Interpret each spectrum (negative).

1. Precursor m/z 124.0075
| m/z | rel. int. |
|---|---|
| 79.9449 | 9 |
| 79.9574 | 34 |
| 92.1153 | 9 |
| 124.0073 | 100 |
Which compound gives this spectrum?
C2H6NO3S-; most likely C2H7NO3S as [M-H]-. No structure assigned. (p = 0.93). Eluted at 4.3 min. Collision energy 30.
Chance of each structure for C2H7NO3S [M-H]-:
  Taurine, NCCS(=O)(=O)O, p=0.49
  dimethylsulfamic acid, CN(C)S(=O)(=O)O, p=0.03
  N-hydroxyethanesulfonimidic acid, CCS(=O)(O)=NO, p=0.03
  something else, p=0.45

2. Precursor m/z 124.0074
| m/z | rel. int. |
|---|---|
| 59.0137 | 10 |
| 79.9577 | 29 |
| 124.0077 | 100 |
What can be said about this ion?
C2H6NO3S-; most likely C2H7NO3S as [M-H]-. No structure assigned. (p = 0.99). Eluted at 4.4 min. Collision energy 30.
Chance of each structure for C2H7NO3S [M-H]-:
  Taurine, NCCS(=O)(=O)O, p=0.13
  dimethylsulfamic acid, CN(C)S(=O)(=O)O, p=0.07
  something else, p=0.80

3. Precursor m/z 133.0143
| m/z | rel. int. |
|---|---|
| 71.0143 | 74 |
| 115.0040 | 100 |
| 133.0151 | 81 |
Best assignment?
Composition C4H5O5-; not identified further. (p = 1.00). Eluted at 4.2 min. Collision energy 40.

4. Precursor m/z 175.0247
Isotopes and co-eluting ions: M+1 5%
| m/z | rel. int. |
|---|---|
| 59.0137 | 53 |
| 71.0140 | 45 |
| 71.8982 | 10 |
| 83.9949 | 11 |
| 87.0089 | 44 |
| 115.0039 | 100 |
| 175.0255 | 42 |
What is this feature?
Fragment formulas: 115.0039 C4H3O4-, 59.0137 C2H3O2-. Composition C6H7O6-; not identified further. (p = 1.00). Eluted at 4.4 min. Collision energy 30.

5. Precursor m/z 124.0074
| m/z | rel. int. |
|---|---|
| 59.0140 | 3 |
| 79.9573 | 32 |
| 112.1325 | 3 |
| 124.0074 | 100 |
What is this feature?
C2H6NO3S-; most likely C2H7NO3S as [M-H]-. No structure assigned. (p = 0.98). Eluted at 4.2 min. Collision energy 30.
Chance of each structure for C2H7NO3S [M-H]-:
  Taurine, NCCS(=O)(=O)O, p=0.49
  dimethylsulfamic acid, CN(C)S(=O)(=O)O, p=0.03
  something else, p=0.48

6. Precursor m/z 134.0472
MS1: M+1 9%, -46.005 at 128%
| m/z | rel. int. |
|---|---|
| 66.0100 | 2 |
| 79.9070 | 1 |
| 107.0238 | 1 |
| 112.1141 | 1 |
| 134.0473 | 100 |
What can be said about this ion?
Composition C5H4N5-; not identified further. (p = 0.99). Eluted at 4.2 min. Collision energy 10.

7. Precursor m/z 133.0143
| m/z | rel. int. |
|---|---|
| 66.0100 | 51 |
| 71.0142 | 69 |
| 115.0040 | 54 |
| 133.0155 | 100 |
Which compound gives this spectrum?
Assigned ions: 115.0040 C4H3O4-, 71.0142 C3H3O2-. Composition C4H5O5-; not identified further. (p = 1.00). Eluted at 4.4 min. Collision energy 40.

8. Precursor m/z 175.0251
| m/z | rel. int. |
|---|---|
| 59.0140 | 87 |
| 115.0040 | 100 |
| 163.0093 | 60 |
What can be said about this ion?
Composition C6H7O6-; not identified further. (p = 0.95). Eluted at 4.3 min. Collision energy 30.

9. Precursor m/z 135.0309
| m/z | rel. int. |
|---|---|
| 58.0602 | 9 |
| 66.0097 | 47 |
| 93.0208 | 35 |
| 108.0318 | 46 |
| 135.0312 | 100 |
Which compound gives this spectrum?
Composition C5H3N4O-; not identified further. (p = 1.00). Eluted at 4.2 min. Collision energy 10.

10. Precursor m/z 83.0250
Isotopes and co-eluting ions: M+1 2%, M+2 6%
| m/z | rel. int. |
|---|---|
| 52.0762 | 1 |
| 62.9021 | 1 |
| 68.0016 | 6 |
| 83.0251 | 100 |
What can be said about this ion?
C3H3N2O-; most likely C3H4N2O as [M-H]-. No structure assigned. (p = 0.92). Eluted at 4.2 min. Collision energy 40.

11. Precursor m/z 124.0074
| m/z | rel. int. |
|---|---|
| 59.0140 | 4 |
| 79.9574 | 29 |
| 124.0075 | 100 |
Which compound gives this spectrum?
C2H6NO3S-; most likely C2H7NO3S as [M-H]-. No structure assigned. (p = 0.99). Eluted at 4.2 min. Collision energy 30.
Chance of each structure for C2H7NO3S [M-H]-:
  Taurine, NCCS(=O)(=O)O, p=0.13
  dimethylsulfamic acid, CN(C)S(=O)(=O)O, p=0.07
  something else, p=0.80

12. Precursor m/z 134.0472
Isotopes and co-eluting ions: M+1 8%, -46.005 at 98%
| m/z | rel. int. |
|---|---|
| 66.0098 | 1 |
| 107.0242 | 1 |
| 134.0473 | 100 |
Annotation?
Composition C5H4N5-; not identified further. (p = 1.00). Eluted at 4.4 min. Collision energy 10.

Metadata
Instrument: Thermo Orbitrap Exploris 120
Study design: Intestinal epithelial cell-specific TIGAR knockout mice were compared with floxed control mice to test whether accumulation of 6-phosphogluconate and lactate seen in TIGAR-knockout cells is conserved in vivo. Colon tissue from three mice per genotype was analysed by untargeted metabolomics.
Method: QC scan range m/z 70-1050
Run type: pooled QC
Run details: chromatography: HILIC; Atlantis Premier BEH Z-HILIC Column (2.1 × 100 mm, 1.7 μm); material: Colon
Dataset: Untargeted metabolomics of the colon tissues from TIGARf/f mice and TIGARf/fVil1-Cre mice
